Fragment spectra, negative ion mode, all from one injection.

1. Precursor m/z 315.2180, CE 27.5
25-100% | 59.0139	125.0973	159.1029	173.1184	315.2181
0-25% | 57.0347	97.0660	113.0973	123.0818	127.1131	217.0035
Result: Ion C17H31O5-, likely [M-H]- of C17H32O5; structure open. Estimated probability 1.00.
Fragment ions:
m/z 57.0347 C3H5O-
m/z 59.0139 C2H3O2-
m/z 97.0660 C6H9O-
m/z 113.0973 C7H13O-
m/z 123.0818 C8H11O-
m/z 125.0973 C8H13O-
m/z 127.1131 C8H15O-
m/z 159.1029 C8H15O3-
m/z 173.1184 C9H17O3-
m/z 315.2181 C17H31O5- (precursor)

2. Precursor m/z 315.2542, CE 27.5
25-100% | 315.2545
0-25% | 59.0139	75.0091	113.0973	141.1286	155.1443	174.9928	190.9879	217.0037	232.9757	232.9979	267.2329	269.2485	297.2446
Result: The ion is C18H35O4-. Estimated probability 0.99.
Fragment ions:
m/z 59.0139 C2H3O2-
m/z 75.0091 C2H3O3-
m/z 113.0973 C7H13O-
m/z 141.1286 C9H17O-
m/z 155.1443 C10H19O-
m/z 267.2329 C17H31O2- (CH4O2 lost)
m/z 269.2485 C17H33O2- (CH2O2 lost)
m/z 297.2446 C18H33O3- (H2O lost)
m/z 315.2545 C18H35O4- (precursor)

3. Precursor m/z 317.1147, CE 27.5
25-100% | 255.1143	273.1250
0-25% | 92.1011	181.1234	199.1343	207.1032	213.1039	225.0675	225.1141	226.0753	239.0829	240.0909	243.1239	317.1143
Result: Ion C16H17N2O5-, likely [M-H]- of C16H18N2O5; structure open. Estimated probability 0.91.
Fragment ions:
m/z 207.1032 C12H15O3-
m/z 213.1039 C13H13N2O-
m/z 225.0675 C13H9N2O2- (C3H8O3 lost)
m/z 226.0753 C13H10N2O2-•
m/z 239.0829 C14H11N2O2- (C2H6O3 lost)
m/z 240.0909 C14H12N2O2-•
m/z 255.1143 C15H15N2O2- (CH2O3 lost)
m/z 273.1250 C15H17N2O3- (CO2 lost)
m/z 317.1143 C16H17N2O5- (precursor)

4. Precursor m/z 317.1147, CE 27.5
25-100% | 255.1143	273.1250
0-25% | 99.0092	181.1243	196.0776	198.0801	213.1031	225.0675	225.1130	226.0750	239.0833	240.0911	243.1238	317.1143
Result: Ion C16H17N2O5-, likely [M-H]- of C16H18N2O5; structure open. Estimated probability 0.90.
Fragment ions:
m/z 196.0776 C13H10NO-
m/z 213.1031 C13H13N2O-
m/z 225.0675 C13H9N2O2- (C3H8O3 lost)
m/z 226.0750 C13H10N2O2-•
m/z 239.0833 C14H11N2O2- (C2H6O3 lost)
m/z 240.0911 C14H12N2O2-•
m/z 255.1143 C15H15N2O2- (CH2O3 lost)
m/z 273.1250 C15H17N2O3- (CO2 lost)
m/z 317.1143 C16H17N2O5- (precursor)

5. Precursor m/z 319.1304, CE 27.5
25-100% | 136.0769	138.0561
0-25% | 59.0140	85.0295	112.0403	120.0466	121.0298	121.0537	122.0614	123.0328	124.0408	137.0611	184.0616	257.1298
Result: The ion is C16H19N2O5-. Estimated probability 0.97.
Fragment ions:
m/z 59.0140 C2H3O2-
m/z 85.0295 C4H5O2-
m/z 112.0403 C5H6NO2-
m/z 120.0466 C7H6NO-
m/z 121.0298 C7H5O2-
m/z 121.0537 C7H7NO-•
m/z 122.0614 C7H8NO-
m/z 123.0328 C6H5NO2-•
m/z 124.0408 C6H6NO2-
m/z 136.0769 C8H10NO-
m/z 137.0611 C8H9O2-
m/z 138.0561 C7H8NO2-
m/z 184.0616 C8H10NO4-
m/z 257.1298 C15H17N2O2- (CH2O3 lost)

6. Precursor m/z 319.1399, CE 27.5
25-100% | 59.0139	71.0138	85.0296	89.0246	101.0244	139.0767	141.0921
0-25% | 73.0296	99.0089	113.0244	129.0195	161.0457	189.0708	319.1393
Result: The ion is C14H23O8-. Estimated probability 1.00.
Fragment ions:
m/z 59.0139 C2H3O2-
m/z 71.0138 C3H3O2-
m/z 73.0296 C3H5O2-
m/z 85.0296 C4H5O2-
m/z 89.0246 C3H5O3-
m/z 99.0089 C4H3O3-
m/z 101.0244 C4H5O3-
m/z 113.0244 C5H5O3-
m/z 129.0195 C5H5O4-
m/z 139.0767 C8H11O2-
m/z 141.0921 C8H13O2-
m/z 161.0457 C6H9O5-
m/z 319.1393 C14H23O8- (precursor)

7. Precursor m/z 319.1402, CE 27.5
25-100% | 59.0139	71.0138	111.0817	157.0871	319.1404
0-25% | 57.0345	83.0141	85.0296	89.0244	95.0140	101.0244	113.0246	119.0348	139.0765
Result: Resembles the [M-H]- spectrum of Hydroxytyrosol 1-O-glucoside (OCC1OC(OCCc2ccc(O)c(O)c2)C(O)C(O)C1O, m/z 315.1085); the precursor differs by +H4. Likely C14H24O8, observed as [M-H]-. Treat the relationship as a lead only.
Fragment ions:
m/z 57.0345 C3H5O-
m/z 59.0139 C2H3O2-
m/z 71.0138 C3H3O2-
m/z 83.0141 C4H3O2-
m/z 85.0296 C4H5O2-
m/z 89.0244 C3H5O3-
m/z 95.0140 C5H3O2-
m/z 101.0244 C4H5O3-
m/z 113.0246 C5H5O3-
m/z 119.0348 C4H7O4-
m/z 139.0765 C8H11O2-
m/z 157.0871 C8H13O3-
m/z 319.1404 C14H23O8- (precursor)

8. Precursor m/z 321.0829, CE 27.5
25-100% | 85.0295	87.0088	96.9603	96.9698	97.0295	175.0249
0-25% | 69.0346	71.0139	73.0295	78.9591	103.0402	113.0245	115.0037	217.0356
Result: Ion C12H17O10-, likely [M-H]- of C12H18O10; structure open. Estimated probability 0.97.
Structure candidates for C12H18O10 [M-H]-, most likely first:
Lepidimoic acid, CC1OC(O)C(OC2OC(C(=O)O)=CC(O)C2O)C(O)C1O (0.18)
CC(O)C(O)C(O)C(C=O)OC1OC(C(=O)O)=CC(O)C1O (0.06)
CC(O)C1OC(O)C(OC2OC(C(=O)O)=CC(O)C2O)C1O (0.06)
O=C1OC(C(O)CO)C(O)=C1OC1OC(CO)C(O)CC1O (0.03)
something else (0.67)
Fragment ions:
m/z 69.0346 C4H5O-
m/z 71.0139 C3H3O2-
m/z 73.0295 C3H5O2-
m/z 85.0295 C4H5O2-
m/z 87.0088 C3H3O3-
m/z 97.0295 C5H5O2-
m/z 103.0402 C4H7O3-
m/z 113.0245 C5H5O3-
m/z 115.0037 C4H3O4-
m/z 175.0249 C6H7O6-
m/z 217.0356 C8H9O7-

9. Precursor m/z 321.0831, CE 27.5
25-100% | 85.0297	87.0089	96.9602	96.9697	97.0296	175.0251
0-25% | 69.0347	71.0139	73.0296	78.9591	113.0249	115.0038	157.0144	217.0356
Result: Ion C12H17O10-, likely [M-H]- of C12H18O10; structure open. Estimated probability 0.97.
Structure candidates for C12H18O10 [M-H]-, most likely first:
Lepidimoic acid, CC1OC(O)C(OC2OC(C(=O)O)=CC(O)C2O)C(O)C1O (0.18)
CC(O)C(O)C(O)C(C=O)OC1OC(C(=O)O)=CC(O)C1O (0.06)
CC(O)C1OC(O)C(OC2OC(C(=O)O)=CC(O)C2O)C1O (0.06)
O=C1OC(C(O)CO)C(O)=C1OC1OC(CO)C(O)CC1O (0.03)
something else (0.67)
Fragment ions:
m/z 69.0347 C4H5O-
m/z 71.0139 C3H3O2-
m/z 73.0296 C3H5O2-
m/z 85.0297 C4H5O2-
m/z 87.0089 C3H3O3-
m/z 97.0296 C5H5O2-
m/z 113.0249 C5H5O3-
m/z 115.0038 C4H3O4-
m/z 157.0144 C6H5O5-
m/z 175.0251 C6H7O6-
m/z 217.0356 C8H9O7-

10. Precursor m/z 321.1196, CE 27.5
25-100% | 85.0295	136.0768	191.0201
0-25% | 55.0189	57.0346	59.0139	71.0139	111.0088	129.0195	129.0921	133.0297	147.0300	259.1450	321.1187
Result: Ion C13H21O9-, likely [M-H]- of C13H22O9; structure open. Estimated probability 0.97.
Structure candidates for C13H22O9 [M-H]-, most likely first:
CCCCCCC(=O)OC(C(=O)O)C(O)C(O)C(O)C(=O)O (in silico) (0.15)
something else (0.85)
Fragment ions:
m/z 57.0346 C3H5O-
m/z 59.0139 C2H3O2-
m/z 71.0139 C3H3O2-
m/z 85.0295 C4H5O2-
m/z 111.0088 C5H3O3-
m/z 129.0195 C5H5O4-
m/z 129.0921 C7H13O2-
m/z 133.0297 C8H5O2-
m/z 147.0300 C5H7O5-
m/z 191.0201 C6H7O7-
m/z 321.1187 C13H21O9- (precursor)

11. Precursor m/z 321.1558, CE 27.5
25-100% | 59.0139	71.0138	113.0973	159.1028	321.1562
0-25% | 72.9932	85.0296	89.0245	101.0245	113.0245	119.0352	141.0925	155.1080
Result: Ion C14H25O8-, likely [M-H]- of C14H26O8; structure open. Class: Fatty Acyls. Estimated probability 0.99.
Structure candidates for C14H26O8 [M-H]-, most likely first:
CCCCCCC(OC1OC(CO)C(O)C(O)C1O)C(=O)O (in silico) (0.16)
something else (0.84)
Fragment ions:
m/z 59.0139 C2H3O2-
m/z 71.0138 C3H3O2-
m/z 85.0296 C4H5O2-
m/z 89.0245 C3H5O3-
m/z 101.0245 C4H5O3-
m/z 113.0245 C5H5O3-
m/z 113.0973 C7H13O-
m/z 119.0352 C4H7O4-
m/z 141.0925 C8H13O2-
m/z 159.1028 C8H15O3-
m/z 321.1562 C14H25O8- (precursor)

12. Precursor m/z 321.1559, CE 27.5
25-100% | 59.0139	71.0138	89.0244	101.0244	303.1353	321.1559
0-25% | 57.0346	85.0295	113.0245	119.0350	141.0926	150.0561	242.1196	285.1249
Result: Ion C14H25O8-, likely [M-H]- of C14H26O8; structure open. Estimated probability 0.97.
Fragment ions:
m/z 57.0346 C3H5O-
m/z 59.0139 C2H3O2-
m/z 71.0138 C3H3O2-
m/z 85.0295 C4H5O2-
m/z 89.0244 C3H5O3-
m/z 101.0244 C4H5O3-
m/z 113.0245 C5H5O3-
m/z 119.0350 C4H7O4-
m/z 141.0926 C8H13O2-
m/z 321.1559 C14H25O8- (precursor)

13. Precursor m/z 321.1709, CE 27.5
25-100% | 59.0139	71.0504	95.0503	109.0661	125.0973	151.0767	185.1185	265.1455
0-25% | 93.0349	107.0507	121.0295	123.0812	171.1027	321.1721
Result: Ion C18H25O5-, likely [M-H]- of C18H26O5; structure open. Estimated probability 0.98.
Fragment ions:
m/z 59.0139 C2H3O2-
m/z 71.0504 C4H7O-
m/z 93.0349 C6H5O-
m/z 95.0503 C6H7O-
m/z 107.0507 C7H7O-
m/z 109.0661 C7H9O-
m/z 121.0295 C7H5O2-
m/z 123.0812 C8H11O-
m/z 125.0973 C8H13O-
m/z 151.0767 C9H11O2-
m/z 171.1027 C9H15O3-
m/z 185.1185 C10H17O3-
m/z 265.1455 C15H21O4- (C3H4O lost)
m/z 321.1721 C18H25O5- (precursor)

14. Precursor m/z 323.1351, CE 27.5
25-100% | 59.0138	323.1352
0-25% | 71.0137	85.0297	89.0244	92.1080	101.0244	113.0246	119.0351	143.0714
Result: Ion C13H23O9-, likely [M-H]- of C13H24O9; structure open. Estimated probability 0.96.
Fragment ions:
m/z 59.0138 C2H3O2-
m/z 71.0137 C3H3O2-
m/z 85.0297 C4H5O2-
m/z 89.0244 C3H5O3-
m/z 101.0244 C4H5O3-
m/z 113.0246 C5H5O3-
m/z 119.0351 C4H7O4-
m/z 143.0714 C7H11O3-
m/z 323.1352 C13H23O9- (precursor)

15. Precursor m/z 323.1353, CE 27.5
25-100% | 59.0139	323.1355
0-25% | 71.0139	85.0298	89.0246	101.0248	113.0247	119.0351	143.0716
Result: Ion C13H23O9-, likely [M-H]- of C13H24O9; structure open. Estimated probability 0.96.
Fragment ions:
m/z 59.0139 C2H3O2-
m/z 71.0139 C3H3O2-
m/z 85.0298 C4H5O2-
m/z 89.0246 C3H5O3-
m/z 101.0248 C4H5O3-
m/z 113.0247 C5H5O3-
m/z 119.0351 C4H7O4-
m/z 143.0716 C7H11O3-
m/z 323.1355 C13H23O9- (precursor)

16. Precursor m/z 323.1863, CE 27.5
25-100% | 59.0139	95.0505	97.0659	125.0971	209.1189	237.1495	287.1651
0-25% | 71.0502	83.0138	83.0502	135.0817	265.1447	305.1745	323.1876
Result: Ion C18H27O5-, likely [M-H]- of C18H28O5; structure open. Estimated probability 0.97.
Fragment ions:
m/z 59.0139 C2H3O2-
m/z 71.0502 C4H7O-
m/z 83.0138 C4H3O2-
m/z 83.0502 C5H7O-
m/z 95.0505 C6H7O-
m/z 97.0659 C6H9O-
m/z 125.0971 C8H13O-
m/z 135.0817 C9H11O-
m/z 209.1189 C12H17O3-
m/z 237.1495 C14H21O3- (C4H6O2 lost)
m/z 265.1447 C15H21O4- (C3H6O lost)
m/z 287.1651 C18H23O3- (2 H2O lost)
m/z 323.1876 C18H27O5- (precursor)

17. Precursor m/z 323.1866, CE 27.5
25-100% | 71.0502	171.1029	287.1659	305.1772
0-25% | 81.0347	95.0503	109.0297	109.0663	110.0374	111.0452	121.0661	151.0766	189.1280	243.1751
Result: The ion is C18H27O5-. Class: Fatty Acyls. Estimated probability 1.00.
Fragment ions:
m/z 71.0502 C4H7O-
m/z 81.0347 C5H5O-
m/z 95.0503 C6H7O-
m/z 109.0297 C6H5O2-
m/z 109.0663 C7H9O-
m/z 111.0452 C6H7O2-
m/z 121.0661 C8H9O-
m/z 151.0766 C9H11O2-
m/z 171.1029 C9H15O3-
m/z 189.1280 C13H17O-
m/z 243.1751 C17H23O- (CH4O4 lost)
m/z 287.1659 C18H23O3- (2 H2O lost)

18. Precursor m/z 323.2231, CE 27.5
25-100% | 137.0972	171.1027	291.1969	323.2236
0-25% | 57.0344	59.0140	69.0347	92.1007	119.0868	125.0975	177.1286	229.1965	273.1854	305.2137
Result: Ion C19H31O4-, likely [M-H]- of C19H32O4; structure open. Class: Fatty Acyls. Estimated probability 0.99.
Fragment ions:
m/z 57.0344 C3H5O-
m/z 59.0140 C2H3O2-
m/z 69.0347 C4H5O-
m/z 119.0868 C9H11-
m/z 125.0975 C8H13O-
m/z 137.0972 C9H13O-
m/z 171.1027 C9H15O3-
m/z 177.1286 C12H17O-
m/z 229.1965 C17H25- (C2H6O4 lost)
m/z 273.1854 C18H25O2- (CH6O2 lost)
m/z 291.1969 C18H27O3- (CH4O lost)
m/z 323.2236 C19H31O4- (precursor)

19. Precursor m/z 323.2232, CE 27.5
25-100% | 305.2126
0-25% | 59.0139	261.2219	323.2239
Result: Ion C19H31O4-, likely [M-H]- of C19H32O4; structure open. Estimated probability 0.96.
Fragment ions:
m/z 59.0139 C2H3O2-
m/z 305.2126 C19H29O3- (H2O lost)
m/z 323.2239 C19H31O4- (precursor)

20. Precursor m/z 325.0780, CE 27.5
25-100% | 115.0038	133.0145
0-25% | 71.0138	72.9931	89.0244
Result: Ion C11H17O11-, likely [M-H]- of C11H18O11; structure open. Estimated probability 0.94.
Fragment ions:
m/z 71.0138 C3H3O2-
m/z 72.9931 C2HO3-
m/z 89.0244 C3H5O3-
m/z 115.0038 C4H3O4-
m/z 133.0145 C4H5O5-

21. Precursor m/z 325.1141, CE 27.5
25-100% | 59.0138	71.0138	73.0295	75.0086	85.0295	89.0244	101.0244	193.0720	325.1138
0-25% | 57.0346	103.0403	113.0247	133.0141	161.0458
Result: Ion C12H21O10-, likely [M-H]- of C12H22O10; structure open. Estimated probability 0.91.
Structure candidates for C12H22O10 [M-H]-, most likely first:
CC1OC(OC2OC(CO)C(O)C(O)C2O)C(O)C(O)C1O (0.33)
OCC1OC(OC2C(CO)OCC(O)C2O)C(O)C(O)C1O (0.04)
beta-Glcp-(1->3)-Fucp, CC1OC(O)C(O)C(OC2OC(CO)C(O)C(O)C2O)C1O (0.04)
something else (0.59)
Fragment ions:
m/z 57.0346 C3H5O-
m/z 59.0138 C2H3O2-
m/z 71.0138 C3H3O2-
m/z 73.0295 C3H5O2-
m/z 75.0086 C2H3O3-
m/z 85.0295 C4H5O2-
m/z 89.0244 C3H5O3-
m/z 101.0244 C4H5O3-
m/z 103.0403 C4H7O3-
m/z 113.0247 C5H5O3-
m/z 133.0141 C4H5O5-
m/z 161.0458 C6H9O5-
m/z 193.0720 C7H13O6-
m/z 325.1138 C12H21O10- (precursor)

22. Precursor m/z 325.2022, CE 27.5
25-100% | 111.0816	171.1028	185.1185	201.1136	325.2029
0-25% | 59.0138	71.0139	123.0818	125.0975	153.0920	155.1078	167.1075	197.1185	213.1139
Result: The ion is C18H29O5-. Estimated probability 1.00.
Fragment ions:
m/z 59.0138 C2H3O2-
m/z 71.0139 C3H3O2-
m/z 111.0816 C7H11O-
m/z 123.0818 C8H11O-
m/z 125.0975 C8H13O-
m/z 153.0920 C9H13O2-
m/z 155.1078 C9H15O2-
m/z 167.1075 C10H15O2-
m/z 171.1028 C9H15O3-
m/z 185.1185 C10H17O3-
m/z 197.1185 C11H17O3-
m/z 201.1136 C10H17O4-
m/z 213.1139 C11H17O4-
m/z 325.2029 C18H29O5- (precursor)

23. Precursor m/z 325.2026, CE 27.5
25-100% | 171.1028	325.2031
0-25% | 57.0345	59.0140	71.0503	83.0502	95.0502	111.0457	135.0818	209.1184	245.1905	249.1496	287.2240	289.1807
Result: The ion is C18H29O5-. Estimated probability 1.00.
Fragment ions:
m/z 57.0345 C3H5O-
m/z 59.0140 C2H3O2-
m/z 71.0503 C4H7O-
m/z 83.0502 C5H7O-
m/z 95.0502 C6H7O-
m/z 111.0457 C6H7O2-
m/z 135.0818 C9H11O-
m/z 171.1028 C9H15O3-
m/z 209.1184 C12H17O3-
m/z 245.1905 C17H25O- (CH4O4 lost)
m/z 249.1496 C15H21O3- (C3H8O2 lost)
m/z 289.1807 C18H25O3- (2 H2O lost)
m/z 325.2031 C18H29O5- (precursor)

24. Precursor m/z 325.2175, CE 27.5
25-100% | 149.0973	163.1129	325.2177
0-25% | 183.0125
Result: Ion C22H29O2-, likely [M-H]- of C22H30O2; structure open. Estimated probability 1.00.
Structure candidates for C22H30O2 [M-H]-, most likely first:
Cc1cc(Cc2cc(C)cc(C(C)(C)C)c2O)c(O)c(C(C)C)c1 (0.19)
Cc1cc(Cc2cccc(C(C)(C)C)c2O)c(O)c(C(C)(C)C)c1 (0.05)
Cc1cc(Cc2cc(C(C)(C)C)ccc2O)c(O)c(C(C)(C)C)c1 (0.04)
Cc1cc(O)c(C(C)C)cc1Cc1cc(C(C)(C)C)c(O)cc1C (0.03)
Cc1cc(C(C)(C)C)cc(Cc2cc(C(C)(C)C)ccc2O)c1O (in silico) (0.03)
something else (0.66)
Fragment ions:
m/z 149.0973 C10H13O-
m/z 163.1129 C11H15O-
m/z 325.2177 C22H29O2- (precursor)

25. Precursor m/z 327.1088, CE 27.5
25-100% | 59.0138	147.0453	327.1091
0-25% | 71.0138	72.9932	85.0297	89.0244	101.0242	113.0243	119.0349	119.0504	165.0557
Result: Ion C15H19O8-, likely [M-H]- of C15H20O8; structure open. Estimated probability 1.00.
Structure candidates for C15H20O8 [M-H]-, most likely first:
O=C(O)C(Cc1ccccc1)OC1OC(CO)C(O)C(O)C1O (in silico) (0.22)
something else (0.78)
Fragment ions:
m/z 59.0138 C2H3O2-
m/z 71.0138 C3H3O2-
m/z 72.9932 C2HO3-
m/z 85.0297 C4H5O2-
m/z 89.0244 C3H5O3-
m/z 101.0242 C4H5O3-
m/z 113.0243 C5H5O3-
m/z 119.0349 C4H7O4-
m/z 119.0504 C8H7O-
m/z 147.0453 C9H7O2-
m/z 165.0557 C9H9O3-
m/z 327.1091 C15H19O8- (precursor)

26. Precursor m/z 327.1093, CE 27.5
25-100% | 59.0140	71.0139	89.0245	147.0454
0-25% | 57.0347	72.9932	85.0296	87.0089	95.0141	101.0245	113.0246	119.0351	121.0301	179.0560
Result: Ion C15H19O8-, likely [M-H]- of C15H20O8; structure open. Estimated probability 0.97.
Structure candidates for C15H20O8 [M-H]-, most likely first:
O=C(O)C(Cc1ccccc1)OC1OC(CO)C(O)C(O)C1O (in silico) (0.22)
something else (0.78)
Fragment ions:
m/z 59.0140 C2H3O2-
m/z 71.0139 C3H3O2-
m/z 72.9932 C2HO3-
m/z 85.0296 C4H5O2-
m/z 89.0245 C3H5O3-
m/z 95.0141 C5H3O2-
m/z 101.0245 C4H5O3-
m/z 113.0246 C5H5O3-
m/z 119.0351 C4H7O4-
m/z 147.0454 C9H7O2-

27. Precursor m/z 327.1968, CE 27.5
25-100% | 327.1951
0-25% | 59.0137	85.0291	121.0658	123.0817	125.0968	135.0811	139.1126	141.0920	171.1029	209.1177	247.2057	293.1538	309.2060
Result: The ion is C21H27O3-. Estimated probability 0.97.
Fragment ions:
m/z 59.0137 C2H3O2-
m/z 85.0291 C4H5O2-
m/z 121.0658 C8H9O-
m/z 123.0817 C8H11O-
m/z 125.0968 C8H13O-
m/z 135.0811 C9H11O-
m/z 139.1126 C9H15O-
m/z 141.0920 C8H13O2-
m/z 171.1029 C9H15O3-
m/z 209.1177 C12H17O3-
m/z 327.1951 C21H27O3- (precursor)

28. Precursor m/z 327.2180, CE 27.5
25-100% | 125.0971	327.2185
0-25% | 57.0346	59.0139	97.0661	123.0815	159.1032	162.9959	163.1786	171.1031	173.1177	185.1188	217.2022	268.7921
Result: Ion C18H31O5-, likely [M-H]- of C18H32O5; structure open. Estimated probability 0.96.
Fragment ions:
m/z 57.0346 C3H5O-
m/z 59.0139 C2H3O2-
m/z 97.0661 C6H9O-
m/z 123.0815 C8H11O-
m/z 125.0971 C8H13O-
m/z 159.1032 C8H15O3-
m/z 171.1031 C9H15O3-
m/z 173.1177 C9H17O3-
m/z 185.1188 C10H17O3-
m/z 327.2185 C18H31O5- (precursor)

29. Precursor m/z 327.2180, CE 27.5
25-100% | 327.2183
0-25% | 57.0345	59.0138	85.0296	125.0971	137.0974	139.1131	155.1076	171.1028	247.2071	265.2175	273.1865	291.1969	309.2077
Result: Ion C18H31O5-, likely [M-H]- of C18H32O5; structure open. Estimated probability 0.95.
Fragment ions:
m/z 57.0345 C3H5O-
m/z 59.0138 C2H3O2-
m/z 85.0296 C4H5O2-
m/z 125.0971 C8H13O-
m/z 137.0974 C9H13O-
m/z 139.1131 C9H15O-
m/z 155.1076 C9H15O2-
m/z 171.1028 C9H15O3-
m/z 247.2071 C17H27O- (CH4O4 lost)
m/z 265.2175 C17H29O2- (CH2O3 lost)
m/z 273.1865 C18H25O2- (3 H2O lost)
m/z 291.1969 C18H27O3- (2 H2O lost)
m/z 309.2077 C18H29O4- (H2O lost)
m/z 327.2183 C18H31O5- (precursor)

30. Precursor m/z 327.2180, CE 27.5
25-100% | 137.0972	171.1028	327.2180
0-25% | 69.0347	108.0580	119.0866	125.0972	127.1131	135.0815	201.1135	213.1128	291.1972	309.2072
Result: [M-H]- of FA 18:2;O3, C18H32O5; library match, given at the level the spectrum supports.
Fragment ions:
m/z 69.0347 C4H5O-
m/z 119.0866 C9H11-
m/z 125.0972 C8H13O-
m/z 135.0815 C9H11O-
m/z 137.0972 C9H13O-
m/z 171.1028 C9H15O3-
m/z 201.1135 C10H17O4-
m/z 213.1128 C11H17O4-
m/z 291.1972 C18H27O3- (2 H2O lost)
m/z 309.2072 C18H29O4- (H2O lost)
m/z 327.2180 C18H31O5- (precursor)

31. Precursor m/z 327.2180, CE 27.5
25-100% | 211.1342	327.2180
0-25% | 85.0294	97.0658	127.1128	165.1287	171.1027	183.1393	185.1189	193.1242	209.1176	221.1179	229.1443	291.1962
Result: C18H32O5, seen as [M-H]-: FA 18:2;O3.
Fragment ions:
m/z 85.0294 C4H5O2-
m/z 97.0658 C6H9O-
m/z 127.1128 C8H15O-
m/z 165.1287 C11H17O-
m/z 171.1027 C9H15O3-
m/z 183.1393 C11H19O2-
m/z 185.1189 C10H17O3-
m/z 193.1242 C12H17O2-
m/z 209.1176 C12H17O3-
m/z 211.1342 C12H19O3-
m/z 229.1443 C12H21O4- (C6H10O lost)
m/z 291.1962 C18H27O3- (2 H2O lost)
m/z 327.2180 C18H31O5- (precursor)

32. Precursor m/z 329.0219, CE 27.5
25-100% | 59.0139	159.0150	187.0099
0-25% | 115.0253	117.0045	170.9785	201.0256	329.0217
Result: Unknown.

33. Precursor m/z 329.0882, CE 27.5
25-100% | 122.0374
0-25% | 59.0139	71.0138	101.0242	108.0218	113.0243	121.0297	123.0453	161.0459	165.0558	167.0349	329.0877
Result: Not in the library, but it fragments like gentisic acid 5-O-beta-glucoside (O=C(O)c1cc(OC2OC(CO)C(O)C(O)C2O)ccc1O) offset by +14.0157 = +CH2. Ion C14H17O9-, neutral C14H18O9. Likely change: one more CH2 (methylated form or homolog). Treat the relationship as a lead only.
Fragment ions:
m/z 71.0138 C3H3O2-
m/z 101.0242 C4H5O3-
m/z 113.0243 C5H5O3-
m/z 121.0297 C7H5O2-
m/z 122.0374 C7H6O2-•
m/z 123.0453 C7H7O2-
m/z 165.0558 C9H9O3-
m/z 167.0349 C8H7O4-
m/z 329.0877 C14H17O9- (precursor)

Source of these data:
Organism listed for the study: Crataegus pinnatifida
MS platform: Q Exactive
Dataset: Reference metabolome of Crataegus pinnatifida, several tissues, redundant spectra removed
